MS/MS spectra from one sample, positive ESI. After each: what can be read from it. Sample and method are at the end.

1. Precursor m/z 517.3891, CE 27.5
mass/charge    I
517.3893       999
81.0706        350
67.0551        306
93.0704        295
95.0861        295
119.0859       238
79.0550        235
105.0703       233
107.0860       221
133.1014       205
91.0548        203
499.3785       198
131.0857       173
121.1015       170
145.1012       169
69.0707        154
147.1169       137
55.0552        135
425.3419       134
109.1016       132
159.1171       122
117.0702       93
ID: The ion is C32H53O5+. Estimated probability 0.98.

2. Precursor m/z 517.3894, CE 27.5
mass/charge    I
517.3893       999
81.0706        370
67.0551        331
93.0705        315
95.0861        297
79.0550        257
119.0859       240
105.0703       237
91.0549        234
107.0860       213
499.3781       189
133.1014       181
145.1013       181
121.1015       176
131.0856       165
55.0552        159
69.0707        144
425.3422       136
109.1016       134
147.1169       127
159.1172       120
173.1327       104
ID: Fragments: 81.0706 C6H9+, 67.0551 C5H7+. The ion is C32H53O5+. Estimated probability 0.98.

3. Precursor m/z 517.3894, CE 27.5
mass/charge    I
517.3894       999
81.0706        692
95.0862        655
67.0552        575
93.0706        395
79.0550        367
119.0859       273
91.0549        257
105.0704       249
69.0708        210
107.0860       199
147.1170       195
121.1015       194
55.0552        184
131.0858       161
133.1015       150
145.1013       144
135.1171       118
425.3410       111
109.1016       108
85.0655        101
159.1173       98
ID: Fragments: 95.0862 C7H11+, 81.0706 C6H9+. The ion is C32H53O5+. Estimated probability 0.98.

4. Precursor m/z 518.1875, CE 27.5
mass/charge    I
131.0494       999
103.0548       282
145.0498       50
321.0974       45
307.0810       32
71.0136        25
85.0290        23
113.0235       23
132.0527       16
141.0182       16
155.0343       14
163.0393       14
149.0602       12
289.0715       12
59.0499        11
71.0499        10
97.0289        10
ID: Fragment formulas: 321.0974 C16H17O7+, 145.0498 C6H9O4+, 131.0494 C9H7O+, 103.0548 C8H7+. Ion C22H32NO13+, likely [M+NH4]+ of C22H28O13; structure open. Estimated probability 0.99.

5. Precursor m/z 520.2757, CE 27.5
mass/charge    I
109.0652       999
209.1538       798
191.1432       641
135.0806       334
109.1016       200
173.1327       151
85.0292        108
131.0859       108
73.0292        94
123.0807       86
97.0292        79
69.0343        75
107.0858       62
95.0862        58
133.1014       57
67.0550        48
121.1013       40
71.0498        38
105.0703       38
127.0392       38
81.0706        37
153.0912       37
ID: Fragment formulas: 209.1538 C13H21O2+, 191.1432 C13H19O+, 109.0652 C7H9O+. Ion C24H42NO11+, likely [M+NH4]+ of C24H38O11; structure open. Estimated probability 1.00.

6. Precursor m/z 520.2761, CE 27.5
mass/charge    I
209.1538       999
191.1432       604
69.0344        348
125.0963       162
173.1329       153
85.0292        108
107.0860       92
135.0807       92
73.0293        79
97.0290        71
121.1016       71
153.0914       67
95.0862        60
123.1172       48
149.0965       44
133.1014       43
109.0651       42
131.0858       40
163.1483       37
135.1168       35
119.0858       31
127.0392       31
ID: Fragments: 209.1538 C13H21O2+, 191.1432 C13H19O+, 125.0963 C8H13O+, 69.0344 C4H5O+. Ion C24H42NO11+, likely [M+NH4]+ of C24H38O11; structure open. Estimated probability 1.00.
Chance of each structure for C24H38O11 [M+NH4]+: 0.09 CC1=C(C=CC(C)OC2OC(COC3OCC(O)C(O)C3O)C(O)C(O)C2O)C(C)(C)CC(=O)C1 | 0.03 CC(=O)C=CC1=C(C)CC(OC2OC(COC3OCC(O)(CO)C3O)C(O)C(O)C2O)CC1(C)C | 0.88 something else

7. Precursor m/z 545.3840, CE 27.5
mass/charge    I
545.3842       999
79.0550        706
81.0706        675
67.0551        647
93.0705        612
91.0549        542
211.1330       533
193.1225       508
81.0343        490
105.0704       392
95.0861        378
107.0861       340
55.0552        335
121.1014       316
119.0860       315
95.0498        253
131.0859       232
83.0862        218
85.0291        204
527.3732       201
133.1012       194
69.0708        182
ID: Main product ions: 81.0706 C6H9+, 79.0550 C6H7+, 67.0551 C5H7+. The ion is C33H53O6+. Estimated probability 0.94.

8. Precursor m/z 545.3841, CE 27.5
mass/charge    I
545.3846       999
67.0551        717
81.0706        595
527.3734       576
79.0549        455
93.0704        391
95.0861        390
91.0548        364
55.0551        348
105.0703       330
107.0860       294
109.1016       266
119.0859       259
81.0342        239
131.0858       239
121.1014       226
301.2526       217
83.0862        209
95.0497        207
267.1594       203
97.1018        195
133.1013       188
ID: Main product ions: 527.3734 C33H51O5+, 95.0861 C7H11+, 93.0704 C7H9+, 81.0706 C6H9+, 79.0549 C6H7+, 67.0551 C5H7+. The ion is C33H53O6+. Estimated probability 0.94.

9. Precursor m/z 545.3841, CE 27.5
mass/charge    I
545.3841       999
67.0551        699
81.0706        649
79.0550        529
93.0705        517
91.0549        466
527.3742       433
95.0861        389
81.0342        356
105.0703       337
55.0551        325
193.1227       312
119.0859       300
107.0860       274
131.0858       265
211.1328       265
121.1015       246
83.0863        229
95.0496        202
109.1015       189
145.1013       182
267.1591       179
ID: Fragment formulas: 81.0706 C6H9+, 79.0550 C6H7+, 67.0551 C5H7+. The ion is C33H53O6+. Estimated probability 0.94.

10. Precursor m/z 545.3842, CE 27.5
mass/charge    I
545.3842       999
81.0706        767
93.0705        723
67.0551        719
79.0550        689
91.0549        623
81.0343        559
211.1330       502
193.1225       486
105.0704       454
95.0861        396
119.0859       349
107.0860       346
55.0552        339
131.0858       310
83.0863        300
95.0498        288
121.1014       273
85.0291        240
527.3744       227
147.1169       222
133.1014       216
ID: Peaks explained: 93.0705 C7H9+, 81.0706 C6H9+, 79.0550 C6H7+, 67.0551 C5H7+. The ion is C33H53O6+. Estimated probability 0.94.

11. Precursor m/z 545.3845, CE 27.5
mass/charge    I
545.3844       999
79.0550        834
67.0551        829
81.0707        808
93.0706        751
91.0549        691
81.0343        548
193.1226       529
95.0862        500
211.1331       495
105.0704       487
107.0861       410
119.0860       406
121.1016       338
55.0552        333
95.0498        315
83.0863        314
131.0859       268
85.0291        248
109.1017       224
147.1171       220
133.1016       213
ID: Fragments: 81.0707 C6H9+, 79.0550 C6H7+, 67.0551 C5H7+. The ion is C33H53O6+. Estimated probability 0.94.

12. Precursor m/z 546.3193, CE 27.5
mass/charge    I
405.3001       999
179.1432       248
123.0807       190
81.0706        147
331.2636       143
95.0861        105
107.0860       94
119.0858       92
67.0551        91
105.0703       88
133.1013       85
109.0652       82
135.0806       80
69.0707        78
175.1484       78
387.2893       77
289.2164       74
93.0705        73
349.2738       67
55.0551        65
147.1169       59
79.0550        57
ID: Peaks explained: 405.3001 C25H41O4+, 179.1432 C12H19O+, 123.0807 C8H11O+, 81.0706 C6H9+. The ion is C27H49NO8P+. Class: Glycerophospholipids. Estimated probability 0.96.

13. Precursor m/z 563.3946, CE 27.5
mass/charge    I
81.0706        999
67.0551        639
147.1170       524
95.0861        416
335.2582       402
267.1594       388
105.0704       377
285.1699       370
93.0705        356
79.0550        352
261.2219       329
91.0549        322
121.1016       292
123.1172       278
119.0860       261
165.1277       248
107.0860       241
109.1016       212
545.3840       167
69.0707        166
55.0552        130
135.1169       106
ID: Assigned ions: 147.1170 C11H15+, 95.0861 C7H11+, 81.0706 C6H9+, 67.0551 C5H7+. The ion is C33H55O7+. Estimated probability 0.98.

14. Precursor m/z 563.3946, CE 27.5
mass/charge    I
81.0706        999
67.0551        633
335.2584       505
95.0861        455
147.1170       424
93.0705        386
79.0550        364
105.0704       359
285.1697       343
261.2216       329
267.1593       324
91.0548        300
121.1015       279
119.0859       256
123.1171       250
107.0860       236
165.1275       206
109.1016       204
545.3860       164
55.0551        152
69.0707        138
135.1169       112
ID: Main product ions: 335.2584 C21H35O3+, 95.0861 C7H11+, 81.0706 C6H9+, 67.0551 C5H7+. The ion is C33H55O7+. Estimated probability 0.98.

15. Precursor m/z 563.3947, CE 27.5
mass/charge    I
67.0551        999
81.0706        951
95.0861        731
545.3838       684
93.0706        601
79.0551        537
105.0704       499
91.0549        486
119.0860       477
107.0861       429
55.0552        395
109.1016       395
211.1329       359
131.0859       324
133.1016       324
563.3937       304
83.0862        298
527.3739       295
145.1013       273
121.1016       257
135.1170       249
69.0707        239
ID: Main product ions: 545.3838 C33H53O6+, 95.0861 C7H11+, 81.0706 C6H9+, 67.0551 C5H7+. The ion is C33H55O7+. Estimated probability 0.98.

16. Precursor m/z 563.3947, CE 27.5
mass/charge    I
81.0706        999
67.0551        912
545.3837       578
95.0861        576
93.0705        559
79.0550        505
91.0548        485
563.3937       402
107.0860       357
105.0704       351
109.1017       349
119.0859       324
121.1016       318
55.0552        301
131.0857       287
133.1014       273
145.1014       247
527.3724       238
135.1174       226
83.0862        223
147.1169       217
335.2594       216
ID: Fragments: 545.3837 C33H53O6+, 95.0861 C7H11+, 81.0706 C6H9+, 67.0551 C5H7+. The ion is C33H55O7+. Estimated probability 0.96.

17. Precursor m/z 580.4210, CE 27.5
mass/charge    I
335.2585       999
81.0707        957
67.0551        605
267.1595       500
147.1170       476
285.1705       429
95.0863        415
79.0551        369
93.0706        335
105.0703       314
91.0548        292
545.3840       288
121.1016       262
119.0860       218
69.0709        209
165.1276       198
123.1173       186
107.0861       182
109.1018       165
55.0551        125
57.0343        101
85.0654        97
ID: Main product ions: 335.2585 C21H35O3+, 81.0707 C6H9+, 67.0551 C5H7+. Ion C33H58NO7+, likely [M+NH4]+ of C33H54O7; structure open. Estimated probability 0.99.

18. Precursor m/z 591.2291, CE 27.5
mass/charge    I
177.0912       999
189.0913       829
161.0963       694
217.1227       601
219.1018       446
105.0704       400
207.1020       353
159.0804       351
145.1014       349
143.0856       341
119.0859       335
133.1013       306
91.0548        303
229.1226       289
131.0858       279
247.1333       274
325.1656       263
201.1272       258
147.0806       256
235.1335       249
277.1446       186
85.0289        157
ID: Fragments: 189.0913 C12H13O2+, 177.0912 C11H13O2+. Best formula C26H38O15 as [M+H]+; not identified further.

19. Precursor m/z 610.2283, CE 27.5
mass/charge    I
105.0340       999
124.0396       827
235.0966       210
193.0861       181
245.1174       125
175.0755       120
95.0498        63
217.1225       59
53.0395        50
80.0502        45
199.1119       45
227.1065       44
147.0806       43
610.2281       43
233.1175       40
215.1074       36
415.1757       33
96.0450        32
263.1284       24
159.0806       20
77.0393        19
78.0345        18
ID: Main product ions: 235.0966 C13H15O4+, 124.0396 C6H6NO2+, 105.0340 C7H5O+. The ion is C32H36NO11+. Estimated probability 0.99.

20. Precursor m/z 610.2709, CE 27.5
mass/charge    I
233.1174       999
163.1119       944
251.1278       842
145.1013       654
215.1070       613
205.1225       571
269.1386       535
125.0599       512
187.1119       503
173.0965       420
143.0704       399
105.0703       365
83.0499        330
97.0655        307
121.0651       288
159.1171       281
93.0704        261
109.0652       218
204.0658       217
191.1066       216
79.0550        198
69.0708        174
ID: Fragments: 251.1278 C14H19O4+, 233.1174 C14H17O3+, 163.1119 C11H15O+, 145.1013 C11H13+. The ion is C26H44NO15+. Estimated probability 0.99.

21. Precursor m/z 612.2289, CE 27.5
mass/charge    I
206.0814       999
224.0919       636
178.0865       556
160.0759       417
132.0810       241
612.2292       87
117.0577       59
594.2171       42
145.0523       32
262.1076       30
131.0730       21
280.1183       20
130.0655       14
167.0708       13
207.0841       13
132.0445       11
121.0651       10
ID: Main product ions: 224.0919 C11H14NO4+, 206.0814 C11H12NO3+, 178.0865 C10H12NO2+. The ion is C28H38NO14+. Estimated probability 0.94.

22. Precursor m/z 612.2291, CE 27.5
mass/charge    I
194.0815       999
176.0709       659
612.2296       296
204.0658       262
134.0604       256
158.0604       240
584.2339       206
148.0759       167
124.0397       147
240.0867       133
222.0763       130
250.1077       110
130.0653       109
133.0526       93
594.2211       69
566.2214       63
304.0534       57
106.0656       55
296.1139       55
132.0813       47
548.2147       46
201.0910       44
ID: Fragment formulas: 584.2339 C27H38NO13+, 204.0658 C11H10NO3+, 194.0815 C10H12NO3+, 176.0709 C10H10NO2+, 158.0604 C10H8NO+, 134.0604 C8H8NO+. The ion is C28H38NO14+. Estimated probability 0.96.

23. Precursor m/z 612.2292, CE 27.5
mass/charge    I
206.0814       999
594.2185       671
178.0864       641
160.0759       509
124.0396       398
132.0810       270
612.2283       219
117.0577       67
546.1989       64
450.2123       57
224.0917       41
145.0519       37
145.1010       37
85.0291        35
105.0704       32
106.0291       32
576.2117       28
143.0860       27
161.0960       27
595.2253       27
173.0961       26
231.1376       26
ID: Peaks explained: 594.2185 C28H36NO13+, 206.0814 C11H12NO3+, 178.0864 C10H12NO2+, 160.0759 C10H10NO+. The ion is C28H38NO14+. Estimated probability 0.94.

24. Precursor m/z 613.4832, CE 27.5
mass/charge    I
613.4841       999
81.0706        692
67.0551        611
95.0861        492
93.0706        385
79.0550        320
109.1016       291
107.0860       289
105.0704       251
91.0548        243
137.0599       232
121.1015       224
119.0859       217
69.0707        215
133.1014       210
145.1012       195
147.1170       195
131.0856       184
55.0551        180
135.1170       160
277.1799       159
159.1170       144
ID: Ion C39H65O5+, likely [M+H]+ of C39H64O5; structure open. Class: Glycerolipids. Estimated probability 0.97.

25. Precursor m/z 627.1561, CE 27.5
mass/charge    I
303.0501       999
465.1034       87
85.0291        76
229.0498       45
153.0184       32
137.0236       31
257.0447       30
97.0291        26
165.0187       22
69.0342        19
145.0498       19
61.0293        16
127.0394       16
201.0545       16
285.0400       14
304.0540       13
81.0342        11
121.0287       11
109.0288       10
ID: Main product ions: 465.1034 C21H21O12+, 303.0501 C15H11O7+. Quercetin 3-O-sophoroside, O=c1c(OC2OC(CO)C(O)C(O)C2OC2OC(CO)C(O)C(O)C2O)c(-c2ccc(O)c(O)c2)oc2cc(O)cc(O)c12 or a close isomer (C27H30O17, [M+H]+). Estimated probability 0.96.
Chance of each structure for C27H30O17 [M+H]+: 0.24 q-Gal-glu, O=c1c(OC2OC(CO)C(O)C(O)C2O)c(-c2ccc(O)c(O)c2)oc2cc(OC3OC(CO)C(O)C(O)C3O)cc(O)c12 | 0.07 Quercetin 3-gentiobioside, O=c1c(OC2OC(COC3OC(CO)C(O)C(O)C3O)C(O)C(O)C2O)c(-c2ccc(O)c(O)c2)oc2cc(O)cc(O)c12 | 0.07 Quercetin 3-O-sophoroside, O=c1c(OC2OC(CO)C(O)C(O)C2OC2OC(CO)C(O)C(O)C2O)c(-c2ccc(O)c(O)c2)oc2cc(O)cc(O)c12 | 0.04 Quercetin-3,4'-O-di-beta-glucoside, O=c1c(OC2OC(CO)C(O)C(O)C2O)c(-c2ccc(OC3OC(CO)C(O)C(O)C3O)c(O)c2)oc2cc(O)cc(O)c12 | 0.04 Quercetin 3-beta-laminaribioside, O=c1c(OC2OC(CO)C(O)C(OC3OC(CO)C(O)C(O)C3O)C2O)c(-c2ccc(O)c(O)c2)oc2cc(O)cc(O)c12 | 0.54 something else

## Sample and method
Study organism: Euonymus alatus
Acquired on: Q Exactive
Data set: Reference metabolome of Euonymus alatus, several tissues, redundant spectra removed
